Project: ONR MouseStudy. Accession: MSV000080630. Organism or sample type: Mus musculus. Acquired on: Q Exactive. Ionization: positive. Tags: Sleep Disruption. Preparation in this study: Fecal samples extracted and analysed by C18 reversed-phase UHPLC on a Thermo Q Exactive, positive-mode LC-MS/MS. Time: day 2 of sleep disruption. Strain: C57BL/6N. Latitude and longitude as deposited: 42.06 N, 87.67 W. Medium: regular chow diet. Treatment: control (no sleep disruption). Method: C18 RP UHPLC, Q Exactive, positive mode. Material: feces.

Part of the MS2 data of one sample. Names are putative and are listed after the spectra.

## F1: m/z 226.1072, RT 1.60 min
70.0655[8%] C4H8N+ / 72.0811[19%] C4H10N+ / 83.0494[8%] C5H7O+ / 84.0808[18%] C5H10N+ / 85.0649[17%] C5H9O+ / 86.0966[24%] C5H12N+ / 90.9767[11%] / 93.0699[8%] C7H9+ /
95.0490[5%] C6H7O+ / 117.0698[6%] C9H9+ / 119.0854[13%] C9H11+ / 120.0807[6%] C8H10N+ / 122.0965[17%] C8H12N+ / 126.0549[11%] C6H8NO2+ / 129.0699[6%] C10H9+ (loss of CH7NO4) / 131.0855[8%] C10H11+ (loss of CH5NO4) /
139.1229[11%] / 143.0855[6%] / 147.0806[13%] C10H11O+ (loss of CH5NO3) / 149.0957[10%] C10H13O+ (loss of CH3NO3) / 167.1071[8%] C10H15O2+ (loss of CHNO2) / 180.1018[64%] C10H14NO2+ (loss of CH2O2) / 181.1060[5%] / 184.9694[6%] /
191.1061[12%] / 209.1174[7%] / 210.0759[16%] C10H12NO4+ (loss of CH4) / 226.1076[100%] C11H16NO4+ precursor
## F2: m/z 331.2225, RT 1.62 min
70.0655[5%] C4H8N+ / 84.0809[99%] C5H10N+ / 85.0842[5%] / 86.0965[10%] C5H12N+ / 130.0863[100%] C6H12NO2+ / 131.0900[5%] / 184.1331[6%] C10H18NO2+ / 268.1903[24%] C15H26NO3+ (loss of CH5NO2) /
269.1937[4%] / 331.2224[74%] C16H31N2O5+ precursor
## F3: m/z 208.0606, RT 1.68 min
162.0551[100%] C9H8NO2+ (loss of CH2O2) / 163.0586[12%] / 208.0606[17%] C10H10NO4+ precursor
## F4: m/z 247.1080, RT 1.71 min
70.0655[11%] C4H8N+ / 72.0811[20%] C4H10N+ / 84.0810[40%] C5H10N+ / 86.0966[56%] / 87.0999[30%] / 110.0713[6%] / 120.0811[12%] C8H10N+ / 124.0871[24%] /
130.0651[8%] C9H8N+ / 130.0864[9%] / 144.0808[13%] C10H10N+ / 146.0601[8%] C9H8NO+ / 156.0810[100%] C11H10N+ (loss of C2H5NO3) / 157.0843[12%] / 160.0753[6%] C10H10NO+ (loss of C3H5NO2) / 162.0549[7%] C9H8NO2+ (loss of C4H7NO) /
164.0707[7%] C9H10NO2+ (loss of C4H5NO) / 170.0603[15%] C11H8NO+ (loss of C2H7NO2) / 174.0915[23%] C11H12NO+ (loss of C2H3NO2) / 184.0425[7%] / 184.0763[9%] C12H10NO+ (loss of CH5NO2) / 188.0702[13%] C11H10NO2+ (loss of C2H5NO) / 202.0866[11%] C12H12NO2+ (loss of CH3NO) / 215.1410[13%] /
229.0971[14%] C13H13N2O2+ (loss of H2O) / 230.0480[16%] / 230.0813[32%] C13H12NO3+ (loss of NH3) / 247.1076[22%] C13H15N2O3+ precursor
## F5: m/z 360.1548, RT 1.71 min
70.0655[22%] C4H8N+ / 72.0811[27%] C4H10N+ / 84.0447[6%] C4H6NO+ / 84.0810[37%] C5H10N+ / 86.0966[35%] C5H12N+ / 110.0714[6%] C5H8N3+ / 116.0706[8%] C5H10NO2+ / 118.0863[6%] C5H12NO2+ /
129.1021[10%] C6H13N2O+ / 130.0654[7%] C9H8N+ / 130.0863[29%] C6H12NO2+ / 136.0760[6%] C8H10NO+ / 145.0760[28%] C9H9N2+ / 147.1129[6%] C6H15N2O2+ / 154.0652[18%] C11H8N+ / 156.0807[10%] C11H10N+ /
169.0763[20%] C11H9N2+ / 170.0603[13%] C11H8NO+ / 171.0918[100%] C11H11N2+ / 172.0951[12%] / 197.0716[7%] C12H9N2O+ / 215.0819[61%] C12H11N2O2+ / 216.0855[11%] / 217.0980[12%] C12H13N2O2+ /
301.2110[10%] / 314.1495[25%] C17H20N3O3+ (loss of CH2O2) / 316.1659[14%] C17H22N3O3+ (loss of CO2) / 360.1548[17%] C18H22N3O5+ precursor
## F6: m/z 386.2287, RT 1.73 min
83.0605[2%] C4H7N2+ / 95.0604[7%] C5H7N2+ / 110.0713[40%] C5H8N3+ / 111.0747[2%] / 112.0869[5%] C5H10N3+ / 156.0770[18%] C6H10N3O2+ / 340.2234[23%] C17H30N3O4+ (loss of CH2O2) / 341.2298[4%] /
342.2404[2%] C17H32N3O4+ (loss of CO2) / 386.2289[100%] C18H32N3O6+ precursor
## F7: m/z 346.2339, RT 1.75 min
70.0655[6%] C4H8N+ / 72.0811[4%] C4H10N+ / 84.0809[7%] C5H10N+ / 86.0966[100%] C5H12N+ / 87.0999[5%] / 140.0683[25%] / 199.1805[45%] C11H23N2O+ / 200.1841[6%] /
227.1758[13%] C12H23N2O2+
## F8: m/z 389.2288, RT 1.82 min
70.0655[12%] C4H8N+ / 72.0812[9%] C4H10N+ / 82.0653[11%] C5H8N+ / 84.0810[100%] C5H10N+ / 85.0844[5%] / 86.0966[15%] C5H12N+ / 98.0965[22%] C6H12N+ / 120.0808[13%] C8H10N+ /
128.0706[76%] C6H10NO2+ / 129.0741[5%] / 129.1022[4%] C6H13N2O+ / 130.0863[53%] C6H12NO2+ / 142.0864[28%] C7H12NO2+ / 147.1129[10%] C6H15N2O2+ / 186.0763[6%] C8H12NO4+ / 203.1026[58%] C8H15N2O4+ /
204.1061[6%] / 343.2223[5%] C17H31N2O5+ (loss of CH2O2) / 389.2285[49%] C18H33N2O7+ precursor
## F9: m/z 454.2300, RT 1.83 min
56.0501[6%] C3H6N+ / 60.0450[6%] C2H6NO+ / 70.0655[59%] C4H8N+ / 72.0811[43%] C4H10N+ / 74.0603[16%] C3H8NO+ / 84.0446[36%] C4H6NO+ / 84.0810[49%] C5H10N+ / 86.0966[100%] C5H12N+ /
97.0281[4%] C5H5O2+ / 101.0710[8%] C4H9N2O+ / 102.0551[16%] C4H8NO2+ / 107.0486[5%] C7H7O+ / 110.0712[33%] C5H8N3+ / 115.0870[4%] C5H11N2O+ / 116.0706[20%] C5H10NO2+ / 118.0862[47%] C5H12NO2+ /
120.0809[25%] C8H10N+ / 124.0757[7%] C7H10NO+ / 126.0552[8%] C6H8NO2+ / 129.0663[7%] C5H9N2O2+ / 129.1024[34%] C6H13N2O+ / 130.0862[27%] C6H12NO2+ / 136.0760[30%] C8H10NO+ / 147.0769[6%] C5H11N2O3+ /
147.1132[16%] C6H15N2O2+ / 156.0773[5%] C6H10N3O2+ / 175.1192[6%] C6H15N4O2+ / 214.0872[5%] C13H12NO2+
## F10: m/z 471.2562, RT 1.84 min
70.0655[100%] C4H8N+ / 84.0445[26%] C4H6NO+ / 86.0966[11%] C5H12N+ / 101.0710[62%] C4H9N2O+ / 115.0867[15%] C5H11N2O+ / 132.1019[13%] C6H14NO2+ / 184.1081[17%] C8H14N3O2+ / 195.0764[31%] C9H11N2O3+ /
197.1284[21%] C10H17N2O2+ / 198.1257[7%] / 212.1031[16%] C9H14N3O3+ / 218.0927[9%] C11H12N3O2+ / 226.1188[35%] C10H16N3O3+ / 236.1030[8%] C11H14N3O3+ / 242.1499[49%] C11H20N3O3+ / 243.1334[41%] /
260.1602[15%] C11H22N3O4+ / 264.0975[14%] C12H14N3O4+ / 281.1234[8%] C12H17N4O4+ / 305.1237[8%] / 306.1070[25%] C9H16N5O7+ / 323.1342[23%] C14H19N4O5+ / 340.1579[17%] / 357.2134[36%] C16H29N4O5+ /
358.2148[8%] / 437.2033[15%] / 454.2307[7%] C20H32N5O7+ (loss of NH3) / 471.2564[20%] C20H35N6O7+ precursor
## F11: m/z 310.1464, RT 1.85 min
100.0215[12%] C4H6NS+ / 105.0005[4%] C3H5O2S+ / 146.0270[58%] C5H8NO2S+ / 147.0306[3%] / 310.1465[100%] C16H24NO3S+ precursor
## F12: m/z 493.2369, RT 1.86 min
60.0448[5%] C2H6NO+ / 70.0655[13%] C4H8N+ / 72.0811[10%] C4H10N+ / 75.0445[3%] C3H7O2+ / 84.0444[6%] C4H6NO+ / 84.0809[9%] C5H10N+ / 86.0966[20%] C5H12N+ / 101.0707[4%] C4H9N2O+ /
105.0658[6%] C3H9N2O2+ / 120.0806[6%] C8H10N+ / 136.0757[4%] C8H10NO+ / 151.0477[4%] C5H8N2NaO2+ / 152.0320[3%] C5H7NNaO3+ / 155.0428[5%] C4H8N2NaO3+ / 169.0588[6%] C5H10N2NaO3+ / 234.0850[18%] /
252.0953[13%] / 334.1485[4%] / 335.1306[8%] / 363.1269[12%] C14H20N4NaO6+ / 380.1542[80%] / 381.1571[13%] / 493.2376[100%] C20H34N6NaO7+ precursor
## F13: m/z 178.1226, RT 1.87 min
58.0656[21%] C3H8N+ / 91.0543[12%] C7H7+ (loss of C4H9NO) / 119.0492[48%] C8H7O+ (loss of C3H9N) / 120.0524[5%] / 128.9507[3%] / 178.1227[100%] C11H16NO+ precursor
## F14: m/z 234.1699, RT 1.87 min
62.0605[18%] C2H8NO+ / 70.0654[7%] C4H8N+ / 72.0448[8%] C3H6NO+ / 72.0810[4%] C4H10N+ / 84.0808[10%] C5H10N+ / 86.0965[9%] C5H12N+ / 95.0856[11%] C7H11+ / 112.1121[6%] C7H14N+ /
132.0655[22%] C5H10NO3+ / 156.1385[78%] C9H18NO+ (loss of C2H6O3) / 157.1420[10%] / 174.1490[100%] C9H20NO2+ (loss of C2H4O2) / 175.1523[11%] / 198.1490[6%] C11H20NO2+ (loss of 2 H2O) / 216.1596[34%] C11H22NO3+ (loss of H2O) / 217.1634[5%] /
234.1700[85%] C11H24NO4+ precursor
## F15: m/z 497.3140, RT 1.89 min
70.0655[23%] C4H8N+ / 72.0810[22%] C4H10N+ / 84.0445[7%] C4H6NO+ / 84.0809[28%] C5H10N+ / 86.0966[25%] C5H12N+ / 98.0965[21%] C6H12N+ / 100.0756[14%] C5H10NO+ / 107.0493[13%] C7H7O+ /
110.0715[14%] C5H8N3+ / 112.1120[45%] C7H14N+ / 116.0708[7%] C5H10NO2+ / 120.0807[5%] C8H10N+ / 129.1019[4%] C6H13N2O+ / 129.1385[31%] C7H17N2+ / 136.0756[11%] C8H10NO+ / 147.0441[22%] C9H7O2+ /
155.1178[12%] C8H15N2O+ / 156.0770[12%] C6H10N3O2+ / 204.1023[19%] C12H14NO2+ / 206.1176[8%] C12H16NO2+ / 275.1749[8%] C16H23N2O2+ / 277.1909[9%] C16H25N2O2+ / 303.1695[8%] C17H23N2O3+ / 351.2763[10%] C19H35N4O2+ /
360.2293[7%] / 362.2426[19%] C20H32N3O3+ / 377.2545[27%] C20H33N4O3+ / 497.3127[100%] C28H41N4O4+ precursor
## F16: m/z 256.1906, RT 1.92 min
67.0545[1%] C5H7+ / 69.0702[1%] C5H9+ / 70.0655[2%] C4H8N+ / 72.0811[1%] C4H10N+ / 74.0603[1%] C3H8NO+ / 84.0445[1%] C4H6NO+ / 84.0810[3%] C5H10N+ / 86.0966[3%] C5H12N+ /
96.0806[1%] C6H10N+ / 110.0715[1%] / 112.0757[1%] C6H10NO+ / 120.0806[1%] C8H10N+ / 129.1021[1%] / 130.0863[1%] C6H12NO2+ / 140.0697[1%] C7H10NO2+ / 187.1442[1%] /
220.1697[5%] C14H22NO+ (loss of 2 H2O) / 221.1742[1%] / 232.9283[1%] / 238.1802[12%] C14H24NO2+ (loss of H2O) / 239.1835[2%] / 250.9388[1%] / 256.1907[100%] C14H26NO3+ precursor
## F17: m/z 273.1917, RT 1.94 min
69.0703[3%] C5H9+ / 70.0655[9%] C4H8N+ / 72.0810[7%] C4H10N+ / 84.0809[9%] C5H10N+ / 86.0602[4%] C4H8NO+ / 86.0966[23%] C5H12N+ / 100.0757[14%] C5H10NO+ / 110.0711[4%] C5H8N3+ /
120.0803[5%] C8H10N+ / 123.0440[9%] C7H7O2+ / 129.0908[4%] C7H13O2+ / 129.1019[3%] C6H13N2O+ / 130.0861[4%] C6H12NO2+ / 132.1017[4%] C6H14NO2+ / 142.0974[6%] C6H12N3O+ / 160.1082[71%] C6H14N3O2+ /
161.1119[5%] / 165.0549[11%] / 167.1544[3%] C10H19N2+ / 168.1384[18%] C10H18NO+ / 210.1599[4%] C11H20N3O+ (loss of CH5NO2) / 213.1593[8%] C11H21N2O2+ (loss of CH4N2O) / 214.1438[53%] C11H20NO3+ (loss of CH5N3) / 215.1478[8%] /
239.0911[16%] / 256.1658[6%] C12H22N3O3+ (loss of NH3) / 273.1918[100%] C12H25N4O3+ precursor
## F18: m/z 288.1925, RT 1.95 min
70.0655[8%] C4H8N+ / 72.0811[36%] C4H10N+ / 84.0810[4%] C5H10N+ / 86.0966[33%] C5H12N+ / 129.1023[100%] C6H13N2O+ / 130.1062[7%] / 130.1225[6%] C7H16NO+ / 132.1019[16%] C6H14NO2+ /
143.1180[8%] C7H15N2O+ / 157.0974[23%] C7H13N2O2+ / 158.1178[6%] C8H16NO2+ / 229.0974[5%]
## F19: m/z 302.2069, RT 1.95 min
70.0655[9%] C4H8N+ / 72.0811[69%] C4H10N+ / 84.0809[9%] C5H10N+ / 86.0966[73%] C5H12N+ / 132.1020[7%] C6H14NO2+ / 143.1180[100%] C7H15N2O+ / 144.1214[6%] / 157.1337[36%] C8H17N2O+ /
171.1129[34%] C8H15N2O2+ / 185.1285[16%] C9H17N2O2+ / 187.1442[6%] C9H19N2O2+ / 195.0916[4%] / 231.1707[4%] C11H23N2O3+ (loss of C3H5NO) / 243.1703[4%] C12H23N2O3+ (loss of C2H5NO) / 285.1228[5%]
## F20: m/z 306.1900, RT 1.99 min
62.0605[13%] C2H8NO+ / 70.0655[19%] C4H8N+ / 72.0811[12%] C4H10N+ / 84.0808[19%] C5H10N+ / 85.0650[14%] C5H9O+ / 86.0966[19%] C5H12N+ / 98.0602[8%] C5H8NO+ / 116.0705[9%] C5H10NO2+ /
120.0810[12%] C8H10N+ / 130.0865[8%] C6H12NO2+ / 131.0855[23%] C10H11+ / 132.0657[18%] C5H10NO3+ / 144.0657[36%] C6H10NO3+ / 145.1015[12%] C11H13+ / 149.0961[18%] C10H13O+ / 163.1118[9%] C11H15O+ /
167.1069[9%] C10H15O2+ / 191.1065[16%] C12H15O2+ / 209.1174[19%] C12H17O3+ (loss of C2H11NO3) / 210.1490[32%] C12H20NO2+ (loss of C2H8O4) / 228.1596[66%] C12H22NO3+ (loss of C2H6O3) / 229.1631[9%] / 246.1700[73%] C12H24NO4+ (loss of C2H4O2) / 247.1734[9%] /
252.1596[23%] C14H22NO3+ (loss of 3 H2O) / 270.1699[18%] C14H24NO4+ (loss of 2 H2O) / 288.1805[11%] C14H26NO5+ (loss of H2O) / 306.1906[100%] C14H28NO6+ precursor
## F21: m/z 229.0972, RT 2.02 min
84.0809[4%] / 183.0917[79%] C12H11N2+ (loss of CH2O2) / 184.0953[12%] / 188.0708[4%] C11H10NO2+ (loss of C2H3N) / 229.0972[100%] C13H13N2O2+ precursor
## F22: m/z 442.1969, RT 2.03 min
70.0655[47%] C4H8N+ / 72.0811[42%] C4H10N+ / 74.0603[10%] C3H8NO+ / 84.0444[9%] C4H6NO+ / 84.0809[25%] C5H10N+ / 86.0966[49%] C5H12N+ / 87.0552[6%] C3H7N2O+ / 88.0395[5%] C3H6NO2+ /
110.0713[17%] C5H8N3+ / 116.0704[11%] C5H10NO2+ / 119.0731[24%] / 120.0806[10%] C8H10N+ / 129.1019[8%] C6H13N2O+ / 130.0862[10%] C6H12NO2+ / 136.0759[18%] C8H10NO+ / 137.0598[9%] C8H9O2+ /
140.0685[6%] / 147.1130[8%] C6H15N2O2+ / 156.0768[7%] C6H10N3O2+ / 215.1399[5%] C10H19N2O3+ / 252.1022[11%] C16H14NO2+ / 254.1172[15%] C16H16NO2+ / 269.1285[44%] C16H17N2O2+ / 270.1317[6%] /
298.1073[16%] C17H16NO4+ / 315.1332[100%] C17H19N2O4+ / 316.1363[20%] / 414.2020[13%] C22H28N3O5+ (loss of CO)

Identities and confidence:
F1 (226.1072): Ion C11H16NO4+, likely [M+H]+ of C11H15NO4; structure open. Confidence 0.91.
F2 (331.2225): Ion C16H31N2O5+, likely [M+H]+ of C16H30N2O5; structure open. Likely class: Carboxylic acids and derivatives. Confidence 0.96.
Chance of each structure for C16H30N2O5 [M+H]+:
- NC(CCCCNC(=O)CCCCCCCCC(=O)O)C(=O)O (in silico), p=0.12
- NCCCCC(NC(=O)CCCCCCCCC(=O)O)C(=O)O (in silico), p=0.07
- none of these, p=0.81
F3 (208.0606): Ion C10H10NO4+, likely [M+H]+ of C10H9NO4; structure open. Confidence 0.97.
F4 (247.1080): Ion C13H15N2O3+, likely [M+H]+ of C13H14N2O3; structure open. Confidence 0.94.
Chance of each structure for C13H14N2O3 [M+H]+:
- O=C(O)C1Cc2c([nH]c3ccccc23)C(CO)N1, p=0.20
- none of these, p=0.80
F5 (360.1548): Ion C18H22N3O5+, likely [M+H]+ of C18H21N3O5; structure open.
Chance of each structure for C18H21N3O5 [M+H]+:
- CC(C)C(NC(=O)C1Cc2c([nH]c3ccccc23)C(C(=O)O)N1)C(=O)O (in silico), p=0.10
- none of these, p=0.90
F6 (386.2287): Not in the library, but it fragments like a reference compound (CCCCCC(C)NC(Cc1cnc[nH]1)C(=O)O) offset by +132.0423 = +C5H8O4. Likely C18H31N3O6, observed as [M+H]+. The link is tentative.
F7 (346.2339): Ion C16H32N3O5+, likely [M+H]+ of C16H31N3O5; structure open. Likely class: Polypeptides. Confidence 0.99.
F8 (389.2288): Ion C18H33N2O7+, likely [M+H]+ of C18H32N2O7; structure open. Likely class: Carboxylic acids and derivatives. Confidence 0.95.
F9 (454.2300): The ion is C20H32N5O7+. This ion alone may not settle the call. Confidence 0.95.
F10 (471.2562): Ion C20H35N6O7+, likely [M+H]+ of C20H34N6O7; structure open.
Chance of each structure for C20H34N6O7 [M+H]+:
- CC(C)CC(NC(=O)C(CCC(N)=O)NC(=O)C1CCCN1C(=O)C(N)CC(N)=O)C(=O)O (in silico), p=0.09
- CCC(C)C(NC(=O)C(CCC(N)=O)NC(=O)C1CCCN1C(=O)C(N)CC(N)=O)C(=O)O (in silico), p=0.04
- none of these, p=0.87
F11 (310.1464): Formula C16H23NO3S ([M+H]+), rings plus double bonds: 6. No structure assigned.
F12 (493.2369): Ion C20H34N6NaO7+, likely [M+Na]+ of C20H34N6O7; structure open.
Chance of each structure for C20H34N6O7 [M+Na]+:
- CCC(C)C(NC(=O)C(CCC(N)=O)NC(=O)C1CCCN1C(=O)C(N)CC(N)=O)C(=O)O (in silico), p=0.10
- none of these, p=0.90
F13 (178.1226): The ion is C11H16NO+. Likely class: Benzene and substituted derivatives.
Chance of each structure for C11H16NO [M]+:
- (3-formylphenyl)methyl-trimethylazanium, C[N+](C)(C)Cc1cccc(C=O)c1, p=0.34
- (2-formylphenyl)methyl-trimethylazanium, C[N+](C)(C)Cc1ccccc1C=O, p=0.27
- trimethyl(phenacyl)azanium, C[N+](C)(C)CC(=O)c1ccccc1, p=0.16
- (4-formylphenyl)methyl-trimethylazanium, C[N+](C)(C)Cc1ccc(C=O)cc1, p=0.04
- none of these, p=0.19
F14 (234.1699): Ion C11H24NO4+, likely [M+H]+ of C11H23NO4; structure open. Confidence 0.98.
Chance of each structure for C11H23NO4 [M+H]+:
- CCCCCC(O)C(CC(=O)O)NCCO (in silico), p=0.11
- none of these, p=0.89
F15 (497.3140): Ion C28H41N4O4+, likely [M+H]+ of C28H40N4O4; structure open.
Chance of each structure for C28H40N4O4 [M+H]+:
- O=C1CC(c2ccc(O)cc2)NCCCNCCCCN(C(=O)CCc2ccc(O)cc2)CCCN1 (in silico), p=0.20
- none of these, p=0.80
F16 (256.1906): Ion C14H26NO3+, likely [M+H]+ of C14H25NO3; structure open. Confidence 0.86.
F17 (273.1917): Ion C12H25N4O3+, likely [M+H]+ of C12H24N4O3; structure open. Likely class: Carboxylic acids and derivatives.
Chance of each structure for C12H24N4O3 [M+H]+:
- CCC(C)C(NC(=O)CCCCNC(=N)N)C(=O)O (in silico), p=0.18
- CC(C)CC(NC(=O)CCCCNC(=N)N)C(=O)O (in silico), p=0.04
- none of these, p=0.78
F18 (288.1925): Ion C13H26N3O4+, likely [M+H]+ of C13H25N3O4; structure open. Likely class: Carboxylic acids and derivatives.
Chance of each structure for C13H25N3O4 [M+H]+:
- Gly-Val-Leu, CC(C)CC(NC(=O)C(NC(=O)CN)C(C)C)C(=O)O, p=0.32
- Gly-Val-Ile, CCC(C)C(NC(=O)C(NC(=O)CN)C(C)C)C(=O)O, p=0.07
- none of these, p=0.61
F19 (302.2069): Ion C14H28N3O4+, likely [M+H]+ of C14H27N3O4; structure open. Confidence 0.98.
Chance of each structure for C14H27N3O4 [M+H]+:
- Ala-Val-Ile, CCC(C)C(NC(=O)C(NC(=O)C(C)N)C(C)C)C(=O)O, p=0.17
- Ala-Val-Leu, CC(C)CC(NC(=O)C(NC(=O)C(C)N)C(C)C)C(=O)O, p=0.12
- none of these, p=0.71
F20 (306.1900): Ion C14H28NO6+, likely [M+H]+ of C14H27NO6; structure open. Confidence 0.84.
F21 (229.0972): Best ion formula, uncertain: C13H13N2O2+.
Chance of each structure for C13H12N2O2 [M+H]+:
- CC1=NC(C(=O)O)Cc2c1[nH]c1ccccc21, p=0.32
- none of these, p=0.68
F22 (442.1969): Ion C23H28N3O6+, likely [M+H]+ of C23H27N3O6; structure open. Likely class: Carboxylic acids and derivatives. Confidence 0.97.
Chance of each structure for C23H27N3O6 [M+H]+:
- CC(C)C1NC(=O)C(N)Cc2ccc(O)c(c2)Oc2ccc(cc2)CC(C(=O)O)NC1=O (in silico), p=0.17
- CCCC1NC(=O)C(N)Cc2ccc(O)c(c2)Oc2ccc(cc2)CC(C(=O)O)NC1=O (in silico), p=0.03
- none of these, p=0.80
